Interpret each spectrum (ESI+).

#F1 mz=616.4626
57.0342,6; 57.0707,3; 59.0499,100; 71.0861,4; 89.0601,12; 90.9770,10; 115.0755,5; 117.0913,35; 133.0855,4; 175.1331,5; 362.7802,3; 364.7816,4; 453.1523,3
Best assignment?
[M+NH4]+ of C30H62O11: PPG (10), CC(O)COC(C)COC(C)COC(C)COC(C)COC(C)COC(C)COC(C)COC(C)COC(C)CO, or an isomer much like it. Class: Organooxygen compounds. Confidence 0.95. RT 2952 s.
Peaks:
- m/z 175.1331 C9H19O3+
- m/z 133.0855 C6H13O3+
- m/z 117.0913 C6H13O2+
- m/z 115.0755 C6H11O2+
- m/z 89.0601 C4H9O2+
- m/z 71.0861 C5H11+
- m/z 59.0499 C3H7O+
- m/z 57.0342 C3H5O+
Structure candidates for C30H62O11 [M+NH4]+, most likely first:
- PPG (10), CC(O)COC(C)COC(C)COC(C)COC(C)COC(C)COC(C)COC(C)COC(C)COC(C)CO (39%)
- CC(O)COC(C)COC(C)COC(C)COC(C)COCC(C)OCC(C)OCC(C)OCC(C)OCC(C)O (6%)
- other (55%)

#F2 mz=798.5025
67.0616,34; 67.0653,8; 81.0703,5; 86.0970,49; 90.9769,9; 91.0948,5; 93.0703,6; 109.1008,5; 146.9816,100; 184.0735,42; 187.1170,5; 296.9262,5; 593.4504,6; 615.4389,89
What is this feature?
C44H74NNaO8P+; most likely C44H74NO8P as [M+Na]+. No structure assigned. Class: Glycerophospholipids. Confidence 0.90. RT 2965 s.
Peaks:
- m/z 146.9816 C2H5NaO4P+
- m/z 109.1008 C8H13+
- m/z 93.0703 C7H9+
- m/z 86.0970 C5H12N+
- m/z 81.0703 C6H9+

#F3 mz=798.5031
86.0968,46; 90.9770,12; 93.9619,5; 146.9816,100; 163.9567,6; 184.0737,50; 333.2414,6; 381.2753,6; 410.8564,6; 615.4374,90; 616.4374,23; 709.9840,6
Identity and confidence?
C44H74NNaO8P+; most likely C44H74NO8P as [M+Na]+. No structure assigned. Confidence 0.90. RT 2958 s.
Peaks:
- m/z 615.4374 C32H65NaO7P+
- m/z 333.2414 C19H34NaO3+
- m/z 146.9816 C2H5NaO4P+
- m/z 86.0968 C5H12N+

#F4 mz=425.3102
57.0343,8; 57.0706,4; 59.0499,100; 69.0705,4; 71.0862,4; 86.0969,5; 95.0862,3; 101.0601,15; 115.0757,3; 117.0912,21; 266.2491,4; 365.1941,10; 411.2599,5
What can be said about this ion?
[M+H]+ of C21H44O8: PPG (7), CC(O)COC(C)COC(C)COC(C)COC(C)COC(C)COC(C)CO, or an isomer much like it. Confidence 0.92. RT 2965 s.
Peaks:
- m/z 117.0912 C6H13O2+
- m/z 101.0601 C5H9O2+
- m/z 71.0862 C5H11+
- m/z 59.0499 C3H7O+
- m/z 57.0343 C3H5O+
Structure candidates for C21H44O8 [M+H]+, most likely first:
- PPG (7), CC(O)COC(C)COC(C)COC(C)COC(C)COC(C)COC(C)CO (48%)
- other (52%)

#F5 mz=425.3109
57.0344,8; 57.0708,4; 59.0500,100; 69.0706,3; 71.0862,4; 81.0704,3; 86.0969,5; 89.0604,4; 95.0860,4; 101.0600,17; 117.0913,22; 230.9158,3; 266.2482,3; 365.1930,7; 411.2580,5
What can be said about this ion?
[M+H]+ of C21H44O8: PPG (7), CC(O)COC(C)COC(C)COC(C)COC(C)COC(C)COC(C)CO, or an isomer much like it. Class: Organooxygen compounds. Confidence 0.92. RT 2943 s.
Peaks:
- m/z 117.0913 C6H13O2+
- m/z 101.0600 C5H9O2+
- m/z 59.0500 C3H7O+
- m/z 57.0708 C4H9+
- m/z 57.0344 C3H5O+
Structure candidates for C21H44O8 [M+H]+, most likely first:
- PPG (7), CC(O)COC(C)COC(C)COC(C)COC(C)COC(C)COC(C)CO (48%)
- other (52%)

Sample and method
Sample origin: Bathymodiolus brooksi
Instrument: Q Exactive
Preparation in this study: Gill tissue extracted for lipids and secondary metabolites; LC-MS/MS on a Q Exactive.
Sample: material: gill tissue
Data set: Bathymodiolus comp
Repository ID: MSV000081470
